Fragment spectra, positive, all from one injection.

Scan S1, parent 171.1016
71.049 35 C4H7O+
87.044 41 C4H7O2+ loss of C5H8O
93.070 44 C7H9+ loss of C2H6O3
95.049 36 C6H7O+ loss of C3H8O2
107.086 100 C8H11+ loss of CH2O2 + H2O
124.076 40
125.096 73
135.080 52
143.107 79 C8H15O2+ loss of CO
153.091 66 C9H13O2+ loss of H2O
Assignment: The ion is C9H15O3+. Estimated probability 1.00. tR 1.7 min.

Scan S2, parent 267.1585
99.044 32 C5H7O2+
101.060 21 C5H9O2+
123.080 24
149.096 24
167.107 28 C10H15O2+
189.127 27 C13H17O+ loss of C2H6O3
191.107 33 C12H15O2+ loss of C3H8O2
209.117 100 C12H17O3+ loss of C3H6O
249.148 56 C15H21O3+ loss of H2O
267.157 46 C15H23O4+ precursor
Assignment: The ion is C15H23O4+. Estimated probability 1.00. tR 1.7 min.

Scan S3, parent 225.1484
99.044 78 C5H7O2+
107.085 34 C8H11+
109.065 42 C7H9O+
119.085 53 C9H11+
121.101 60
123.080 90
139.075 100 C8H11O2+ loss of C5H10O
149.096 67
161.132 40 C12H17+ loss of CH2O2 + H2O
207.138 65 C13H19O2+ loss of H2O
Assignment: The ion is C13H21O3+. Estimated probability 1.00. tR 1.9 min.

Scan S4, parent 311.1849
99.044 55 C5H7O2+
107.086 34 C8H11+
109.065 38 C7H9O+
123.080 36
125.060 36 C7H9O2+
125.096 100
209.117 36 C12H17O3+
249.146 45
293.136 90
311.182 40 C17H27O5+ precursor
Assignment: The ion is C17H27O5+. Another ion of the same compound would help confirm this. Estimated probability 0.91. tR 1.9 min.

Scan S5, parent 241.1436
71.049 22 C4H7O+
95.049 26 C6H7O+
97.065 21 C6H9O+
99.044 100 C5H7O2+
123.080 43
141.091 23 C8H13O2+
163.112 25 C11H15O+ loss of C2H6O3
181.122 18 C11H17O2+ loss of C2H4O2
205.122 20 C13H17O2+ loss of 2 H2O
223.133 31 C13H19O3+ loss of H2O
Assignment: The ion is C13H21O4+. Estimated probability 0.98. tR 1.9 min.

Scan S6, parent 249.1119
129.070 8 C10H9+
131.086 13 C10H11+
157.065 6 C11H9O+ loss of C3H8O3
159.081 25 C11H11O+ loss of C3H6O3
161.096 8 C11H13O+ loss of C3H4O3
187.075 20 C12H11O2+ loss of C2H6O2
189.091 11 C12H13O2+ loss of C2H4O2
204.078 11 C12H12O3+•
231.102 7 C14H15O3+ loss of H2O
249.112 100 C14H17O4+ precursor
Assignment: The ion is C14H17O4+. Estimated probability 1.00. tR 2.0 min.

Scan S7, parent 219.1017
131.086 29 C10H11+ loss of C3H4O3
137.060 18 C8H9O2+ loss of C5H6O
141.070 13 C11H9+ loss of C2H6O3
157.065 14 C11H9O+ loss of C2H6O2
159.081 40 C11H11O+ loss of C2H4O2
174.068 35 C11H10O2+•
185.117 16
189.091 86 C12H13O2+ loss of CH2O
201.091 36 C13H13O2+ loss of H2O
219.102 100 C13H15O3+ precursor
Assignment: The ion is C13H15O3+. Estimated probability 1.00. tR 2.0 min.

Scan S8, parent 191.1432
105.070 25 C8H9+ loss of C5H10O
107.086 15 C8H11+ loss of C5H8O
119.085 17 C9H11+ loss of C4H8O
131.086 36 C10H11+ loss of C3H8O
133.101 100
135.080 25
145.101 18 C11H13+ loss of C2H6O
149.133 18 C11H17+ loss of C2H2O
173.132 43 C13H17+ loss of H2O
191.143 36 C13H19O+ precursor
Assignment: The ion is C13H19O+. Estimated probability 1.00. tR 2.0 min.

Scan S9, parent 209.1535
71.049 44 C4H7O+
93.070 31 C7H9+
99.044 43 C5H7O2+
99.080 51 C6H11O+
123.080 100
125.096 36
133.101 45
149.060 21
150.100 22
151.112 74 C10H15O+ loss of C3H6O
Assignment: The ion is C13H21O2+. Estimated probability 1.00. tR 2.0 min.

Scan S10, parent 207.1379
107.085 23 C8H11+
119.085 17 C9H11+ loss of C4H8O2
123.080 17
147.080 16 C10H11O+ loss of C3H8O
147.117 19 C11H15+ loss of C2H4O2
149.096 100
161.096 17 C11H13O+ loss of C2H6O
165.127 26 C11H17O+ loss of C2H2O
189.127 22 C13H17O+ loss of H2O
207.138 70 C13H19O2+ precursor
Assignment: The ion is C13H19O2+. Estimated probability 1.00. tR 2.1 min.

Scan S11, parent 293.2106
71.049 56 C4H7O+
99.044 64 C5H7O2+
107.086 52 C8H11+
123.080 65
125.096 47
127.112 100 C8H15O+
137.046 62
149.096 43
155.107 55 C9H15O2+
189.127 46 C13H17O+
Assignment: The ion is C18H29O3+. Possibly formed in the source. Estimated probability 1.00. tR 2.1 min.

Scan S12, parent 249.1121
99.080 14 C6H11O+
131.086 16 C10H11+
133.101 11
159.081 22 C11H11O+ loss of C3H6O3
161.096 12 C11H13O+ loss of C3H4O3
164.143 14
187.075 21 C12H11O2+ loss of C2H6O2
189.091 13 C12H13O2+ loss of C2H4O2
204.078 10 C12H12O3+•
249.112 100 C14H17O4+ precursor
Assignment: The ion is C14H17O4+. Estimated probability 1.00. tR 2.2 min.

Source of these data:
Organism or sample type: Homo sapiens
Instrument: Q Exactive
Material: oral cavity swab
Extract: ethanol-water (9:1)
Time: day 5
Method: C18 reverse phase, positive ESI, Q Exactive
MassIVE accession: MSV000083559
